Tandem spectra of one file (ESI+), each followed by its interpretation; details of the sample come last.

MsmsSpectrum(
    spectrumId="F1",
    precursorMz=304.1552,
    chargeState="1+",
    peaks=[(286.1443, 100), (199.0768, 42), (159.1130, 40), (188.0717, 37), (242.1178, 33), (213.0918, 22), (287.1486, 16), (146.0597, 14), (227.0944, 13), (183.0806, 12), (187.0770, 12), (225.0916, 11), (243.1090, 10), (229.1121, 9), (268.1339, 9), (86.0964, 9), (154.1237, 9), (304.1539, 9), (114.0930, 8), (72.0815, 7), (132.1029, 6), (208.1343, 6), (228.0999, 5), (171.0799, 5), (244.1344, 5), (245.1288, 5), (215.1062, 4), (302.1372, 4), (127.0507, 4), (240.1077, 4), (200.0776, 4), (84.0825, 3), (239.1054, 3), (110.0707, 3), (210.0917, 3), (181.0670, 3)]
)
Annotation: Ion C17H22NO4+, likely [M+H]+ of C17H21NO4; structure open. Eluted at 0.8 min.
Assigned peaks: 72.0815 = C4H10N+; 86.0964 = C5H12N+; 132.1029 = C6H14NO2+ (C11H8O2 lost); 146.0597 = C9H8NO+ (C8H14O3 lost); 154.1237 = C9H16NO+ (C8H6O3 lost); 183.0806 = C13H11O+ (C4H11NO3 lost); 187.0770 = C12H11O2+ (C5H11NO2 lost); 188.0717 = C11H10NO2+ (C6H12O2 lost); 199.0768 = C13H11O2+ (C4H11NO2 lost); 208.1343 = C12H18NO2+ (C5H4O2 lost); 213.0918 = C14H13O2+ (C3H9NO2 lost); 225.0916 = C15H13O2+ (C2H9NO2 lost); 227.0944 = C14H13NO2+•; 242.1178 = C15H16NO2+ (C2H6O2 lost); 244.1344 = C15H18NO2+ (C2H4O2 lost); 268.1339 = C17H18NO2+ (2 H2O lost); 286.1443 = C17H20NO3+ (H2O lost); 304.1539 = C17H22NO4+ (precursor)
Chance of each structure for C17H21NO4 [M+H]+: nor-6-Oxycodol, COc1ccc2c3c1OC1C(O)CCC4(O)C(C2)NCCC314 38%; Hydromorphinol, CN1CCC23c4c5ccc(O)c4OC2C(O)CCC3(O)C1C5 11%; COc1ccc2c(c1O)C13CCNC(C2)C1(O)CCC(=O)C3 7%; not listed 44%

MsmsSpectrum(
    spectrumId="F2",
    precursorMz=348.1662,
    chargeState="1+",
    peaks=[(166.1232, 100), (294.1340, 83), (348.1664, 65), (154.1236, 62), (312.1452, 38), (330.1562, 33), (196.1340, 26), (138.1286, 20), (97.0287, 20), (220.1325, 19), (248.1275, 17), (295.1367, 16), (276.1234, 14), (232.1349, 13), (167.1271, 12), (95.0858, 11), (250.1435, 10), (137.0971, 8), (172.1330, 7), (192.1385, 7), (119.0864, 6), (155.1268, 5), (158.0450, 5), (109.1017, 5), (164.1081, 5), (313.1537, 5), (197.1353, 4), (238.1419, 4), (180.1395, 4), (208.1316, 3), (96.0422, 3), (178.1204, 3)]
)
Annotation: The ion is C15H26NO8+. Eluted at 1.0 min.
Assigned peaks: 95.0858 = C7H11+; 97.0287 = C5H5O2+; 109.1017 = C8H13+; 119.0864 = C9H11+; 137.0971 = C9H13O+; 138.1286 = C9H16N+; 154.1236 = C9H16NO+ (C6H10O7 lost); 158.0450 = C6H8NO4+ (C9H18O4 lost); 164.1081 = C10H14NO+ (C5H12O7 lost); 166.1232 = C10H16NO+ (C5H10O7 lost); 172.1330 = C9H18NO2+ (C6H8O6 lost); 192.1385 = C12H18NO+ (C3H8O7 lost); 196.1340 = C11H18NO2+ (C4H8O6 lost); 232.1349 = C14H18NO2+ (CH8O6 lost); 250.1435 = C14H20NO3+ (CH6O5 lost); 276.1234 = C15H18NO4+ (H8O4 lost); 294.1340 = C15H20NO5+ (3 H2O lost); 312.1452 = C15H22NO6+ (2 H2O lost); 330.1562 = C15H24NO7+ (H2O lost); 348.1664 = C15H26NO8+ (precursor)

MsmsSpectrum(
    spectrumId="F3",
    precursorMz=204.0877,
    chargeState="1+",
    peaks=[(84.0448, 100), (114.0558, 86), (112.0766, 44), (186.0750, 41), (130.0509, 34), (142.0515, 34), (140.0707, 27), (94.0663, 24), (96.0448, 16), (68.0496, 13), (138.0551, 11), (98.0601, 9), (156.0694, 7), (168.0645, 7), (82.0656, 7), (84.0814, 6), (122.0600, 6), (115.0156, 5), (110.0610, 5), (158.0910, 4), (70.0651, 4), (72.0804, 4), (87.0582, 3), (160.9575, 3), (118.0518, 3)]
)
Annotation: The ion is C8H14NO5+. Class: Carboxylic acids and derivatives. Eluted at 0.3 min.
Assigned peaks: 68.0496 = C4H6N+ (C4H8O5 lost); 70.0651 = C4H8N+ (C4H6O5 lost); 82.0656 = C5H8N+ (C3H6O5 lost); 84.0448 = C4H6NO+ (C4H8O4 lost); 84.0814 = C5H10N+ (C3H4O5 lost); 94.0663 = C6H8N+ (C2H6O5 lost); 96.0448 = C5H6NO+ (C3H8O4 lost); 98.0601 = C5H8NO+ (C3H6O4 lost); 110.0610 = C6H8NO+ (C2H6O4 lost); 112.0766 = C6H10NO+ (C2H4O4 lost); 114.0558 = C5H8NO2+ (C3H6O3 lost); 122.0600 = C7H8NO+ (CH6O4 lost); 130.0509 = C5H8NO3+ (C3H6O2 lost); 138.0551 = C7H8NO2+ (CH6O3 lost); 140.0707 = C7H10NO2+ (CH2O2 + H2O lost)

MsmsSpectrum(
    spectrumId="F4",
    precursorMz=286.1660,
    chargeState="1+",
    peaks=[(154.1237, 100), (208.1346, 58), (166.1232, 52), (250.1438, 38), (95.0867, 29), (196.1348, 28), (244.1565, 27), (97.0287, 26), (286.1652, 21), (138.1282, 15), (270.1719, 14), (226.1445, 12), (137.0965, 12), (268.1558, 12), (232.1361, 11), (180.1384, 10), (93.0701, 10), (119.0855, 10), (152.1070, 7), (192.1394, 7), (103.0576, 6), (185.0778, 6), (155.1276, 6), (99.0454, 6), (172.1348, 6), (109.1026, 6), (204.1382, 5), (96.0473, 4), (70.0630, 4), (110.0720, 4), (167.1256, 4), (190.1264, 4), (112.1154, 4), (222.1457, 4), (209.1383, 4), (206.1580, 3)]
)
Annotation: The ion is C14H24NO5+. Eluted at 1.3 min.
Assigned peaks: 93.0701 = C7H9+ (C7H15NO5 lost); 95.0867 = C7H11+ (C7H13NO5 lost); 97.0287 = C5H5O2+ (C9H19NO3 lost); 99.0454 = C5H7O2+ (C9H17NO3 lost); 109.1026 = C8H13+ (C6H11NO5 lost); 119.0855 = C9H11+ (C5H13NO5 lost); 137.0965 = C9H13O+ (C5H11NO4 lost); 138.1282 = C9H16N+ (C5H8O5 lost); 152.1070 = C9H14NO+ (C5H10O4 lost); 154.1237 = C9H16NO+ (C5H8O4 lost); 166.1232 = C10H16NO+ (C4H8O4 lost); 172.1348 = C9H18NO2+ (C5H6O3 lost); 180.1384 = C11H18NO+ (C3H6O4 lost); 192.1394 = C12H18NO+ (C2H6O4 lost); 196.1348 = C11H18NO2+ (C3H6O3 lost); 204.1382 = C13H18NO+ (CH6O4 lost); 208.1346 = C12H18NO2+ (C2H6O3 lost); 226.1445 = C12H20NO3+ (C2H4O2 lost); 244.1565 = C12H22NO4+ (C2H2O lost); 250.1438 = C14H20NO3+ (2 H2O lost); 268.1558 = C14H22NO4+ (H2O lost); 286.1652 = C14H24NO5+ (precursor)

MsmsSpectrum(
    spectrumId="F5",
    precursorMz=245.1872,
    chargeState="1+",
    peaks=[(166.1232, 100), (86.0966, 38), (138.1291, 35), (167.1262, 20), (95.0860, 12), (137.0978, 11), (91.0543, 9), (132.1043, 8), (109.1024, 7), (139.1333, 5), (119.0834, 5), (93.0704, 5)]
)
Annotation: The ion is C12H25N2O3+. Class: Carboxylic acids and derivatives. Eluted at 2.0 min.
Assigned peaks: 86.0966 = C5H12N+ (C7H13NO3 lost); 91.0543 = C7H7+ (C5H18N2O3 lost); 93.0704 = C7H9+ (C5H16N2O3 lost); 95.0860 = C7H11+ (C5H14N2O3 lost); 109.1024 = C8H13+ (C4H12N2O3 lost); 138.1291 = C9H16N+ (C3H9NO3 lost); 166.1232 = C10H16NO+ (C2H9NO2 lost)

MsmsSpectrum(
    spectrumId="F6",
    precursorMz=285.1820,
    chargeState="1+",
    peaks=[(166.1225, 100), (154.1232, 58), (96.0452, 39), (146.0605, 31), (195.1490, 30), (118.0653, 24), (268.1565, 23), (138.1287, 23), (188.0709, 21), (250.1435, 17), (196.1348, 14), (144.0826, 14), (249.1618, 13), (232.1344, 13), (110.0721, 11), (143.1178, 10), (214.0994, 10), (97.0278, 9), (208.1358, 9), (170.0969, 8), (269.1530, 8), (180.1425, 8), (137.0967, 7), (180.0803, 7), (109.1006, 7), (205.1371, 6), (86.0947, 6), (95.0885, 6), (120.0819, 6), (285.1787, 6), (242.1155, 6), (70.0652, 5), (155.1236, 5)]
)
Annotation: Best ion formula, uncertain: C14H25N2O4+. Eluted at 2.4 min.
Assigned peaks: 70.0652 = C4H8N+; 96.0452 = C5H6NO+ (C9H19NO3 lost); 118.0653 = C8H8N+ (C6H17NO4 lost); 120.0819 = C8H10N+ (C6H15NO4 lost); 137.0967 = C9H13O+ (C5H12N2O3 lost); 138.1287 = C9H16N+ (C5H9NO4 lost); 143.1178 = C7H15N2O+ (C7H10O3 lost); 146.0605 = C9H8NO+ (C5H17NO3 lost); 154.1232 = C9H16NO+ (C5H9NO3 lost); 166.1225 = C10H16NO+ (C4H9NO3 lost); 170.0969 = C12H12N+ (C2H13NO4 lost); 195.1490 = C11H19N2O+ (C3H6O3 lost); 196.1348 = C11H18NO2+ (C3H7NO2 lost); 232.1344 = C14H18NO2+ (2 H2O + NH3 lost); 249.1618 = C14H21N2O2+ (2 H2O lost); 250.1435 = C14H20NO3+ (H2O + NH3 lost); 268.1565 = C14H22NO4+ (NH3 lost)

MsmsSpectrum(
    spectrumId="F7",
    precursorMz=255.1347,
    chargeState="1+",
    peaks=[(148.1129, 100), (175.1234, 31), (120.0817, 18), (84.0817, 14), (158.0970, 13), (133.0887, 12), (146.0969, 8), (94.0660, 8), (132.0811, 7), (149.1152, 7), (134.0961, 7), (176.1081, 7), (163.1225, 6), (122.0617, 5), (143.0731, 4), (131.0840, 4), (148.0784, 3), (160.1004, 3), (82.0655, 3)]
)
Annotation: Ion C12H19N2O4+, likely [M+H]+ of C12H18N2O4; structure open. Eluted at 0.7 min.
Assigned peaks: 84.0817 = C5H10N+ (C7H9NO4 lost); 94.0660 = C6H8N+ (C6H11NO4 lost); 120.0817 = C8H10N+ (C4H9NO4 lost); 132.0811 = C9H10N+ (C3H9NO4 lost); 133.0887 = C9H11N+•; 134.0961 = C9H12N+ (C3H7NO4 lost); 146.0969 = C10H12N+ (C2H7NO4 lost); 148.1129 = C10H14N+ (C2H5NO4 lost); 158.0970 = C11H12N+ (CH7NO4 lost); 175.1234 = C11H15N2+ (CH4O4 lost); 176.1081 = C11H14NO+ (CH5NO3 lost)
Chance of each structure for C12H18N2O4 [M+H]+: pyrraline, NC(CCCCn1c(C=O)ccc1CO)C(=O)O 30%; not listed 70%

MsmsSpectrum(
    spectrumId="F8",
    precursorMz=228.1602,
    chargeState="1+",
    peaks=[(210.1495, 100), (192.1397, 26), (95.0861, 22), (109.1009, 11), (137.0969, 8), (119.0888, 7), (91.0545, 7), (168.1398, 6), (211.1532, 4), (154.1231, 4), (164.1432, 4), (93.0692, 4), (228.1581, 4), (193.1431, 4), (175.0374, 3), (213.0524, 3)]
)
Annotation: Ion C12H22NO3+, likely [M+H]+ of C12H21NO3; structure open. Eluted at 1.5 min.
Assigned peaks: 91.0545 = C7H7+ (C5H15NO3 lost); 95.0861 = C7H11+ (C5H11NO3 lost); 109.1009 = C8H13+ (C4H9NO3 lost); 137.0969 = C9H13O+ (C3H9NO2 lost); 154.1231 = C9H16NO+ (C3H6O2 lost); 168.1398 = C10H18NO+ (C2H4O2 lost); 192.1397 = C12H18NO+ (2 H2O lost); 210.1495 = C12H20NO2+ (H2O lost); 228.1581 = C12H22NO3+ (precursor)

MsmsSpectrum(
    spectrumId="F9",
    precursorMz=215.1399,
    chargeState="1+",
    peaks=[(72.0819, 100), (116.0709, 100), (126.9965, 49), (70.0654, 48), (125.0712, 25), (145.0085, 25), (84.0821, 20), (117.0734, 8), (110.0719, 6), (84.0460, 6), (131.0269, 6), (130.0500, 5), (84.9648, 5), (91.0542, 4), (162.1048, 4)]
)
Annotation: Ion C10H19N2O3+, likely [M+H]+ of C10H18N2O3; structure open. Class: Carboxylic acids and derivatives. Eluted at 0.4 min.
Assigned peaks: 70.0654 = C4H8N+ (C6H11NO3 lost); 72.0819 = C4H10N+ (C6H9NO3 lost); 84.0821 = C5H10N+ (C5H9NO3 lost); 91.0542 = C7H7+ (C3H12N2O3 lost); 116.0709 = C5H10NO2+ (C5H9NO lost); 125.0712 = C6H9N2O+ (C4H10O2 lost); 130.0500 = C5H8NO3+ (C5H11N lost)

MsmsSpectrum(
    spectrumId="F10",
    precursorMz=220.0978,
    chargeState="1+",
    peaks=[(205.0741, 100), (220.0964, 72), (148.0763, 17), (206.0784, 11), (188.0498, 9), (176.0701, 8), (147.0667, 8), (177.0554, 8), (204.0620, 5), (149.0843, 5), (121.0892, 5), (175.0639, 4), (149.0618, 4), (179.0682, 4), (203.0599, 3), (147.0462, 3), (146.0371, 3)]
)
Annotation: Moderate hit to Cotarninium, COc1c2c(cc3c1OCO3)CC[N+](C)=C2; C12H14NO3 as [M]+. The formula is firmer than the structure. Belongs to Organoheterocyclic compounds > Dihydroisoquinolines. Eluted at 1.6 min.
Assigned peaks: 148.0763 = C9H10NO+ (C3H4O2 lost); 177.0554 = C10H9O3+ (C2H5N lost); 205.0741 = C11H11NO3+•; 220.0964 = C12H14NO3+ (precursor)

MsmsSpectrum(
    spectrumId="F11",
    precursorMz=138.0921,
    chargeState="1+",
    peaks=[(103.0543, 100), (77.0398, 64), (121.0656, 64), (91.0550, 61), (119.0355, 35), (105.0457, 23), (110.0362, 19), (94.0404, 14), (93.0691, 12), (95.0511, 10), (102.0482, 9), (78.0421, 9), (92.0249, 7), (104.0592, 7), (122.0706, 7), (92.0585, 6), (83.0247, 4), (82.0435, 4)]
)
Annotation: The ion is C8H12NO+. This ion alone may not settle the call. Eluted at 0.4 min.
Assigned peaks: 77.0398 = C6H5+ (C2H7NO lost); 91.0550 = C7H7+ (CH5NO lost); 103.0543 = C8H7+ (H2O + NH3 lost); 121.0656 = C8H9O+ (NH3 lost)

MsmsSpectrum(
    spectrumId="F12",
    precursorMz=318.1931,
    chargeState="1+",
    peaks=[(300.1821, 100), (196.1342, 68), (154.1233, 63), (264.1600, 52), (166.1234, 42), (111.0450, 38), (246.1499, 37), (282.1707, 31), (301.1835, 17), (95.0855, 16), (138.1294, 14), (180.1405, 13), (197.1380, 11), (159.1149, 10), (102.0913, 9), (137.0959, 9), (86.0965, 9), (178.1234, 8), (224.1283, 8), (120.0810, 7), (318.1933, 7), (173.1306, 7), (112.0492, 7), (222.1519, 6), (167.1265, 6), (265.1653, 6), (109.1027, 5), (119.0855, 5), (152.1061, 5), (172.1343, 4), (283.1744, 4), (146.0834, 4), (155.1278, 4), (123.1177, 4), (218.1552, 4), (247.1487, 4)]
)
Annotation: Ion C15H28NO6+, likely [M+H]+ of C15H27NO6; structure open. Eluted at 2.2 min.
Assigned peaks: 86.0965 = C5H12N+; 95.0855 = C7H11+; 102.0913 = C5H12NO+; 111.0450 = C6H7O2+; 119.0855 = C9H11+ (C6H17NO6 lost); 120.0810 = C8H10N+ (C7H18O6 lost); 137.0959 = C9H13O+ (C6H15NO5 lost); 154.1233 = C9H16NO+ (C6H12O5 lost); 166.1234 = C10H16NO+ (C5H12O5 lost); 172.1343 = C9H18NO2+ (C6H10O4 lost); 196.1342 = C11H18NO2+ (C4H10O4 lost); 224.1283 = C12H18NO3+ (C3H10O3 lost); 246.1499 = C15H20NO2+ (H8O4 lost); 264.1600 = C15H22NO3+ (3 H2O lost); 282.1707 = C15H24NO4+ (2 H2O lost); 300.1821 = C15H26NO5+ (H2O lost); 318.1933 = C15H28NO6+ (precursor)

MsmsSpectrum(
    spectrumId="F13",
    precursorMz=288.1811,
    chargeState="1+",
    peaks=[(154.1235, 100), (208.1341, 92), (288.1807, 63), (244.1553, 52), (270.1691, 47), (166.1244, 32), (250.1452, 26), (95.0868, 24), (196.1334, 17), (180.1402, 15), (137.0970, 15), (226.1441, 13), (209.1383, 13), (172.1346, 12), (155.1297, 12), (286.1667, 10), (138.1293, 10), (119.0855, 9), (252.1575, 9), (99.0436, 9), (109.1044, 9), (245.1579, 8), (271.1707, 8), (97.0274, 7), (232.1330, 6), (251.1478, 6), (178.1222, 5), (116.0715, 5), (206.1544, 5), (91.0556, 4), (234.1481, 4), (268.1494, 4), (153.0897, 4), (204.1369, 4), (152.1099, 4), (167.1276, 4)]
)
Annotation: Ion C14H26NO5+, likely [M+H]+ of C14H25NO5; structure open. Eluted at 1.2 min.
Assigned peaks: 95.0868 = C7H11+ (C7H15NO5 lost); 99.0436 = C5H7O2+ (C9H19NO3 lost); 116.0715 = C5H10NO2+ (C9H16O3 lost); 119.0855 = C9H11+ (C5H15NO5 lost); 137.0970 = C9H13O+ (C5H13NO4 lost); 154.1235 = C9H16NO+ (C5H10O4 lost); 172.1346 = C9H18NO2+ (C5H8O3 lost); 196.1334 = C11H18NO2+ (C3H8O3 lost); 206.1544 = C13H20NO+ (CH6O4 lost); 208.1341 = C12H18NO2+ (C2H8O3 lost); 226.1441 = C12H20NO3+ (C2H6O2 lost); 244.1553 = C12H22NO4+ (C2H4O lost); 288.1807 = C14H26NO5+ (precursor)

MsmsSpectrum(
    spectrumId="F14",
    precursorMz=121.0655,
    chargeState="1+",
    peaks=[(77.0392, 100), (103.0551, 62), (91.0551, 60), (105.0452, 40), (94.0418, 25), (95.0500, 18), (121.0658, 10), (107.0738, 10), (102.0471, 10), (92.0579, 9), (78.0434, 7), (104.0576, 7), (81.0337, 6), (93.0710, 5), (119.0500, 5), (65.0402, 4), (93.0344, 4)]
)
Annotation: The ion is C8H9O+. Co-elutes with F11, which gives this ion as a fragment: possibly formed in the source. Eluted at 0.3 min.
Assigned peaks: 77.0392 = C6H5+ (C2H4O lost); 81.0337 = C5H5O+ (C3H4 lost); 91.0551 = C7H7+ (CH2O lost); 93.0710 = C7H9+ (CO lost); 94.0418 = C6H6O+•; 95.0500 = C6H7O+ (C2H2 lost); 103.0551 = C8H7+ (H2O lost); 121.0658 = C8H9O+ (precursor)

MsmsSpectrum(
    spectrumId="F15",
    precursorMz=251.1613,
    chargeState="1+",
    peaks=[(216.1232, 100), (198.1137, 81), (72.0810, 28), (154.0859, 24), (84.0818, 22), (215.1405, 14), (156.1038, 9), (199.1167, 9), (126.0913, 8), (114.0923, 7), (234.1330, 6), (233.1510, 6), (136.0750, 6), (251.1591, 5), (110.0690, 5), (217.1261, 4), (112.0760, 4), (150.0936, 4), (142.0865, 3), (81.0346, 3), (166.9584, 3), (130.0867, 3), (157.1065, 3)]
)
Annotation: Ion C10H23N2O5+, likely [M+H]+ of C10H22N2O5; structure open. Eluted at 0.2 min.
Assigned peaks: 72.0810 = C4H10N+ (C6H13NO5 lost); 84.0818 = C5H10N+ (C5H13NO5 lost); 114.0923 = C6H12NO+ (C4H11NO4 lost); 126.0913 = C7H12NO+ (C3H11NO4 lost); 154.0859 = C8H12NO2+ (C2H11NO3 lost); 198.1137 = C10H16NO3+ (2 H2O + NH3 lost); 215.1405 = C10H19N2O3+ (2 H2O lost); 216.1232 = C10H18NO4+ (H2O + NH3 lost); 233.1510 = C10H21N2O4+ (H2O lost); 251.1591 = C10H23N2O5+ (precursor)
Chance of each structure for C10H22N2O5 [M+H]+: NCCCCNCC(=O)C(O)C(O)C(O)CO (in silico) 10%; NCCCCNCC1(O)OCC(O)C(O)C1O (in silico) 6%; NCCCCNC(C=O)C(O)C(O)C(O)CO (in silico) 4%; not listed 80%

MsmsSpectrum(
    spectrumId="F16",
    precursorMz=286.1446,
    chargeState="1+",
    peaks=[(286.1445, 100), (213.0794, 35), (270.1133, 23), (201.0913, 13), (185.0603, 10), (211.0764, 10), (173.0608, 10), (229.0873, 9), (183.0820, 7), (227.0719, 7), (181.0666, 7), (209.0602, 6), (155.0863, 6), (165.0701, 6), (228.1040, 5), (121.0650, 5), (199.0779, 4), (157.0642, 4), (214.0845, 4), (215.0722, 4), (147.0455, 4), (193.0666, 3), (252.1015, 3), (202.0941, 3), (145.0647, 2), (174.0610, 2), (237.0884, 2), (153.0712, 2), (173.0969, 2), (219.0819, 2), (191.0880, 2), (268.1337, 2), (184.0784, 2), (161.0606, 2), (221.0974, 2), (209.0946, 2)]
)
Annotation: Ion C17H20NO3+, likely [M+H]+ of C17H19NO3; structure open. Eluted at 0.5 min.
Assigned peaks: 121.0650 = C8H9O+ (C9H11NO2 lost); 145.0647 = C10H9O+ (C7H11NO2 lost); 147.0455 = C9H7O2+ (C8H13NO lost); 153.0712 = C12H9+ (C5H11NO3 lost); 155.0863 = C12H11+ (C5H9NO3 lost); 161.0606 = C10H9O2+ (C7H11NO lost); 165.0701 = C13H9+ (C4H11NO3 lost); 173.0608 = C11H9O2+ (C6H11NO lost); 173.0969 = C12H13O+ (C5H7NO2 lost); 181.0666 = C13H9O+ (C4H11NO2 lost); 183.0820 = C13H11O+ (C4H9NO2 lost); 185.0603 = C12H9O2+ (C5H11NO lost); 193.0666 = C14H9O+ (C3H11NO2 lost); 201.0913 = C13H13O2+ (C4H7NO lost); 209.0602 = C14H9O2+ (C3H11NO lost); 211.0764 = C14H11O2+ (C3H9NO lost); 213.0794 = C13H11NO2+•; 215.0722 = C13H11O3+ (C4H9N lost); 219.0819 = C16H11O+ (CH9NO2 lost); 221.0974 = C16H13O+ (CH7NO2 lost); 227.0719 = C14H11O3+ (C3H9N lost); 228.1040 = C14H14NO2+ (C3H6O lost); 229.0873 = C14H13O3+ (C3H7N lost); 268.1337 = C17H18NO2+ (H2O lost); 270.1133 = C16H16NO3+ (CH4 lost); 286.1445 = C17H20NO3+ (precursor)
Chance of each structure for C17H19NO3 [M+H]+: CC1C2C=CC(O)C3Oc4c(O)ccc5c4C23CC5N1C 10%; CN1CCC2Cc3ccc(O)c4c3C13C2C=CC(O)C3O4 4%; CN1CCC23CC(O)C=CC2C1Cc1c3cc(O)c2c1O2 4%; not listed 82%

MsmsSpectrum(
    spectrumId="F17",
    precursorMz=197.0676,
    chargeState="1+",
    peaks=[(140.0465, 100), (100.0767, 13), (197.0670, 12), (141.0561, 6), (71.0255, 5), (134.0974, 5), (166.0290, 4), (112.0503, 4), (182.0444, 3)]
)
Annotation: 1,7-dimethyluric acid, C7H8N4O3, [M+H]+, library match (level 2). SMILES Cn1c(=O)[nH]c2[nH]c(=O)n(C)c2c1=O. Eluted at 0.8 min.
Assigned peaks: 112.0503 = C4H6N3O+ (C3H3NO2 lost); 140.0465 = C5H6N3O2+ (C2H3NO lost); 197.0670 = C7H9N4O3+ (precursor)

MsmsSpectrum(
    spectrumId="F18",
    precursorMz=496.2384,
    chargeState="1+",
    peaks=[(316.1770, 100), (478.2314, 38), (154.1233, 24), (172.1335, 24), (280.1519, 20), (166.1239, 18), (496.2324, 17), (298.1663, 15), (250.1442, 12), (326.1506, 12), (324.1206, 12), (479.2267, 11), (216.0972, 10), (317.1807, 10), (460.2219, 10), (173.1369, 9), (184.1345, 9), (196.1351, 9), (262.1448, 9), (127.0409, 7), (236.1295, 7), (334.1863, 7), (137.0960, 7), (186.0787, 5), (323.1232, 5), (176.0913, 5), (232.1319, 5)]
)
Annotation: Ion C21H38NO12+, likely [M+H]+ of C21H37NO12; structure open. Eluted at 1.0 min.
Assigned peaks: 137.0960 = C9H13O+; 154.1233 = C9H16NO+; 166.1239 = C10H16NO+; 172.1335 = C9H18NO2+; 184.1345 = C10H18NO2+; 196.1351 = C11H18NO2+; 236.1295 = C13H18NO3+; 250.1442 = C14H20NO3+; 262.1448 = C15H20NO3+; 298.1663 = C15H24NO5+ (C6H14O7 lost); 316.1770 = C15H26NO6+ (C6H12O6 lost); 334.1863 = C15H28NO7+ (C6H10O5 lost); 460.2219 = C21H34NO10+ (2 H2O lost); 478.2314 = C21H36NO11+ (H2O lost)

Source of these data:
Organism: Homo sapiens
Instrument: maXis
Preparation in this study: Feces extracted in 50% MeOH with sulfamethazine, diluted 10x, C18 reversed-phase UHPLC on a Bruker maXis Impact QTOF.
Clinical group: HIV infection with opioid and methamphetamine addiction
Method: C18 RP-UHPLC, Bruker maXis Impact
Treatment: no buffer
Material: feces
Extract: 50% methanol
Project: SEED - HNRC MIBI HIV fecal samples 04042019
Keywords: CMI, SEED, HIV, fecal, Human
